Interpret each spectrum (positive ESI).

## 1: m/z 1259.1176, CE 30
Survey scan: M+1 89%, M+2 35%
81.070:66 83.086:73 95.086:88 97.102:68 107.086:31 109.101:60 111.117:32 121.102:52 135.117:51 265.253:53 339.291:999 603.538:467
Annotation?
Tentative composition C78H148NO10+. Retention time: 7.1 min.
Fragment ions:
  339.291: C21H39O3+
  265.253: C18H33O+
  135.117: C10H15+
  121.102: C9H13+
  109.101: C8H13+
  97.102: C7H13+
  95.086: C7H11+
  83.086: C6H11+
  81.070: C6H9+

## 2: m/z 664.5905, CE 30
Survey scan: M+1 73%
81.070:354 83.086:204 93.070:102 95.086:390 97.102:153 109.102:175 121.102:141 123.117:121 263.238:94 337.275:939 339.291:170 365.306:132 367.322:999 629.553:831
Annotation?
Lipid: DG 18:2_20:1 (C41H74O5, [M+NH4]+). Retention time: 7.2 min.
Fragment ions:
  629.553: C41H73O4+
  367.322: C23H43O3+
  365.306: C23H41O3+
  339.291: C21H39O3+
  337.275: C21H37O3+
  263.238: C18H31O+
  123.117: C9H15+
  121.102: C9H13+
  109.102: C8H13+
  97.102: C7H13+
  95.086: C7H11+
  93.070: C7H9+
  83.086: C6H11+
  81.070: C6H9+

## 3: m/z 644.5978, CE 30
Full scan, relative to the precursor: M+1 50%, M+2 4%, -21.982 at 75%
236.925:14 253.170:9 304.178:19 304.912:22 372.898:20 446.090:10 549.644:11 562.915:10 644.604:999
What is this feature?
Not annotated. Retention time: 7.8 min.

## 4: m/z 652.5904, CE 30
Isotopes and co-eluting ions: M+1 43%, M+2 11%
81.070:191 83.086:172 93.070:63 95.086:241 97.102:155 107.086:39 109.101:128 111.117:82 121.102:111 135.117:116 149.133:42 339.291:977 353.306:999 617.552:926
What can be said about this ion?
diacylglycerol; DG 18:1_19:1; C40H74O5; [M+NH4]+. Double-bond positions are not determined. Retention time: 7.4 min.
Fragment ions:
  617.552: C40H73O4+
  353.306: C22H41O3+
  339.291: C21H39O3+
  149.133: C11H17+
  135.117: C10H15+
  121.102: C9H13+
  111.117: C8H15+
  109.101: C8H13+
  97.102: C7H13+
  95.086: C7H11+
  93.070: C7H9+
  83.086: C6H11+
  81.070: C6H9+

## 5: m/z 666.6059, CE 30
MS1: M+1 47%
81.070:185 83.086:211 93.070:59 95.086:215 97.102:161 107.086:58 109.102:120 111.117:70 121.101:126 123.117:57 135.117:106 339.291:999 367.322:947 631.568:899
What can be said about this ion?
Lipid: DG 18:1_20:1 (C41H76O5, [M+NH4]+). Double-bond positions are not determined. Retention time: 7.7 min.
Fragment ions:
  631.568: C41H75O4+
  367.322: C23H43O3+
  339.291: C21H39O3+
  135.117: C10H15+
  123.117: C9H15+
  121.101: C9H13+
  111.117: C8H15+
  109.102: C8H13+
  107.086: C8H11+
  97.102: C7H13+
  95.086: C7H11+
  93.070: C7H9+
  83.086: C6H11+
  81.070: C6H9+

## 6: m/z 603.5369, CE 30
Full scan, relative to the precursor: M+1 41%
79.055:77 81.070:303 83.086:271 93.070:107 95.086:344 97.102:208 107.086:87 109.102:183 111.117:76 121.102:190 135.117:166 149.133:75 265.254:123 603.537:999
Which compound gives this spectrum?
The ion is C39H71O4+. Retention time: 7.1 min.
Fragment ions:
  603.537: precursor
  265.254: C18H33O+
  149.133: C11H17+
  135.117: C10H15+
  121.102: C9H13+
  111.117: C8H15+
  109.102: C8H13+
  107.086: C8H11+
  97.102: C7H13+
  95.086: C7H11+
  93.070: C7H9+
  83.086: C6H11+
  81.070: C6H9+
  79.055: C6H7+

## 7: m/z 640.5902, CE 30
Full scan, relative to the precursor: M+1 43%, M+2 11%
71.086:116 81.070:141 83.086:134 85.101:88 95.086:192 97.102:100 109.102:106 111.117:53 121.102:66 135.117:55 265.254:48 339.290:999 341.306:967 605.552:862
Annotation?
Level 3: DG 18:0_18:1 | C39H74O5 | [M+NH4]+. Retention time: 7.7 min.
Fragment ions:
  605.552: C39H73O4+
  341.306: C21H41O3+
  339.290: C21H39O3+
  265.254: C18H33O+
  135.117: C10H15+
  121.102: C9H13+
  111.117: C8H15+
  109.102: C8H13+
  97.102: C7H13+
  95.086: C7H11+
  85.101: C6H13+
  83.086: C6H11+
  81.070: C6H9+
  71.086: C5H11+

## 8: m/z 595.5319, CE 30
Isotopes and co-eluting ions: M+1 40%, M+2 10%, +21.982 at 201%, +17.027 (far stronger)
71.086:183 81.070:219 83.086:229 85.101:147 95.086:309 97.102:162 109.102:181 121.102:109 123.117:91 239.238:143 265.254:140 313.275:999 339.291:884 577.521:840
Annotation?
C37H71O5+; most likely C37H70O5 as [M+H]+. No structure assigned. Retention time: 7.0 min.
Fragment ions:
  577.521: C37H69O4+
  339.291: C21H39O3+
  313.275: C19H37O3+
  265.254: C18H33O+
  239.238: C16H31O+
  123.117: C9H15+
  121.102: C9H13+
  109.102: C8H13+
  97.102: C7H13+
  95.086: C7H11+
  85.101: C6H13+
  83.086: C6H11+
  81.070: C6H9+
  71.086: C5H11+

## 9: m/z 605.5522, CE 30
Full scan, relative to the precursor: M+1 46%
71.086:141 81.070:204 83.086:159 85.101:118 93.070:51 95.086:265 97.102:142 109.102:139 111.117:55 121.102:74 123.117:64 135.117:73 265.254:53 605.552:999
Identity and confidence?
The ion is C39H73O4+. Possibly an in-source product of scan 7. Retention time: 7.7 min.
Fragment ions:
  605.552: precursor
  265.254: C18H33O+
  135.117: C10H15+
  123.117: C9H15+
  121.102: C9H13+
  111.117: C8H15+
  109.102: C8H13+
  97.102: C7H13+
  95.086: C7H11+
  93.070: C7H9+
  85.101: C6H13+
  83.086: C6H11+
  81.070: C6H9+
  71.086: C5H11+

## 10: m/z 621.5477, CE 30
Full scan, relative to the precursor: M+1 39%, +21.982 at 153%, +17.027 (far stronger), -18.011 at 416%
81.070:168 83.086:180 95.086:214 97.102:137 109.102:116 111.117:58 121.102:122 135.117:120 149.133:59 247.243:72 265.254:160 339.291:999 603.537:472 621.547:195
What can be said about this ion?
Tentative composition C39H73O5+. Retention time: 7.1 min.
Fragment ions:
  621.547: precursor
  603.537: C39H71O4+
  339.291: C21H39O3+
  265.254: C18H33O+
  247.243: C18H31+
  149.133: C11H17+
  135.117: C10H15+
  121.102: C9H13+
  111.117: C8H15+
  109.102: C8H13+
  97.102: C7H13+
  95.086: C7H11+
  83.086: C6H11+
  81.070: C6H9+

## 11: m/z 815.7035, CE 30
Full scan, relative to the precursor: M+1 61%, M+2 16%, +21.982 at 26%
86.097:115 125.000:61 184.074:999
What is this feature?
Lipid SM 42:1;O2 (C47H95N2O6P, [M+H]+); chains and positions are not fixed. Retention time: 7.5 min.
Fragment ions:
  184.074: C5H15NO4P+
  125.000: C2H6O4P+
  86.097: C5H12N+

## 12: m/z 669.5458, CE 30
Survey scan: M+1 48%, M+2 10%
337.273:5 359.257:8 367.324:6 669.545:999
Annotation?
Tentative composition C41H74NaO5+. Retention time: 7.2 min.
Fragment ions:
  669.545: precursor
  359.257: C21H36NaO3+
  337.273: C19H38NaO3+

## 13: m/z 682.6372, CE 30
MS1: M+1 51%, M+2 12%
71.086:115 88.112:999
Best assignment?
The ion is C42H84NO5+. Retention time: 7.0 min.
Fragment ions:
  88.112: C5H14N+
  71.086: C5H11+

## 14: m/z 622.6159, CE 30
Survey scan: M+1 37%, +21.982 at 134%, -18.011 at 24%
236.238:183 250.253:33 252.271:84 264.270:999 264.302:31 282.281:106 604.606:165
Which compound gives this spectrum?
Cer 18:1;O2/22:0, C40H79NO3, [M+H]+; ceramide by its class-specific fragments. Retention time: 7.8 min.
Fragment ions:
  604.606: C40H78NO2+
  282.281: C18H36NO+
  264.270: C18H34N+
  236.238: C16H30N+

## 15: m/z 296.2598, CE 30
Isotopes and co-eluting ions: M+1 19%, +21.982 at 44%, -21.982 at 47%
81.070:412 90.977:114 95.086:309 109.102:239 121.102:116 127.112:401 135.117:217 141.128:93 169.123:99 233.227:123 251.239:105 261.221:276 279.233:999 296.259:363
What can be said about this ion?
The ion is C18H34NO2+. Retention time: 7.5 min.
Fragment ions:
  296.259: precursor
  279.233: C18H31O2+
  261.221: C18H29O+
  233.227: C17H29+
  169.123: C10H17O2+
  141.128: C9H17O+
  135.117: C10H15+
  127.112: C8H15O+
  121.102: C9H13+
  109.102: C8H13+
  95.086: C7H11+
  81.070: C6H9+

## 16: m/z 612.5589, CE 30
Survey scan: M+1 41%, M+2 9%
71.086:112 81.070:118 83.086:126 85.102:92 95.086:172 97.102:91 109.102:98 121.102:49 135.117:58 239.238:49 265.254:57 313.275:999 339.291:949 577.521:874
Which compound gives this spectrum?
Lipid: DG 16:0_18:1 (C37H70O5, [M+NH4]+). Retention time: 7.0 min.
Fragment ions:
  577.521: C37H69O4+
  339.291: C21H39O3+
  313.275: C19H37O3+
  265.254: C18H33O+
  239.238: C16H31O+
  135.117: C10H15+
  121.102: C9H13+
  109.102: C8H13+
  97.102: C7H13+
  95.086: C7H11+
  85.102: C6H13+
  83.086: C6H11+
  81.070: C6H9+
  71.086: C5H11+

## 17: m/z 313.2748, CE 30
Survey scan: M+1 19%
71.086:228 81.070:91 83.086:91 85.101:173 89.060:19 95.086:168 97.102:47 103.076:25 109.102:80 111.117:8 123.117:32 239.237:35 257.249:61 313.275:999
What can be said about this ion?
The ion is C19H37O3+. May be an in-source fragment of scan 16. Retention time: 7.0 min.
Fragment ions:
  313.275: precursor
  257.249: C16H33O2+
  239.237: C16H31O+
  123.117: C9H15+
  109.102: C8H13+
  103.076: C5H11O2+
  97.102: C7H13+
  95.086: C7H11+
  85.101: C6H13+
  83.086: C6H11+
  81.070: C6H9+
  71.086: C5H11+

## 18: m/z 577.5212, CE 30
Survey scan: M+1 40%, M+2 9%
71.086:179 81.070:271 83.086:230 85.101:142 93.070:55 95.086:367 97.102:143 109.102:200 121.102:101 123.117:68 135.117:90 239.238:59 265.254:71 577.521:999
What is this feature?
The ion is C37H69O4+. Possibly an in-source product of scan 16. Retention time: 7.0 min.
Fragment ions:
  577.521: precursor
  265.254: C18H33O+
  239.238: C16H31O+
  135.117: C10H15+
  123.117: C9H15+
  121.102: C9H13+
  109.102: C8H13+
  97.102: C7H13+
  95.086: C7H11+
  93.070: C7H9+
  85.101: C6H13+
  83.086: C6H11+
  81.070: C6H9+
  71.086: C5H11+

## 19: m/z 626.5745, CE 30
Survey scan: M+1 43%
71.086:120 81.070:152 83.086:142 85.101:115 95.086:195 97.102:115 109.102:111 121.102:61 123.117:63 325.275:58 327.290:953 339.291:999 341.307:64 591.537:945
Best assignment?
Fragments are those of a diacylglycerol. Mass fits DG 17:0_18:1, C38H72O5, as [M+NH4]+. Retention time: 7.4 min.
Fragment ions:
  591.537: C38H71O4+
  341.307: C21H41O3+
  339.291: C21H39O3+
  327.290: C20H39O3+
  325.275: C20H37O3+
  123.117: C9H15+
  121.102: C9H13+
  109.102: C8H13+
  97.102: C7H13+
  95.086: C7H11+
  85.101: C6H13+
  83.086: C6H11+
  81.070: C6H9+
  71.086: C5H11+

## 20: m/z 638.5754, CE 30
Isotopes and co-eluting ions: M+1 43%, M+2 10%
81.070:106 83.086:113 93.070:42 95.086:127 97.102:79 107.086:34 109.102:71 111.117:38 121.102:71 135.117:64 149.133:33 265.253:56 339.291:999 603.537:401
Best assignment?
Level 3: DG 18:1_18:1 | C39H72O5 | [M+NH4]+. Retention time: 7.1 min.
Fragment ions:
  603.537: C39H71O4+
  339.291: C21H39O3+
  265.253: C18H33O+
  135.117: C10H15+
  121.102: C9H13+
  109.102: C8H13+
  97.102: C7H13+
  95.086: C7H11+
  93.070: C7H9+
  83.086: C6H11+
  81.070: C6H9+

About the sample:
Species: Homo sapiens
MS platform: Thermo Q Exactive Plus Orbitrap
Material: jejunum lumen supernatant
Method: CSH, positive mode
Time: time point 8
Sample: factor: Time point 8
Dataset: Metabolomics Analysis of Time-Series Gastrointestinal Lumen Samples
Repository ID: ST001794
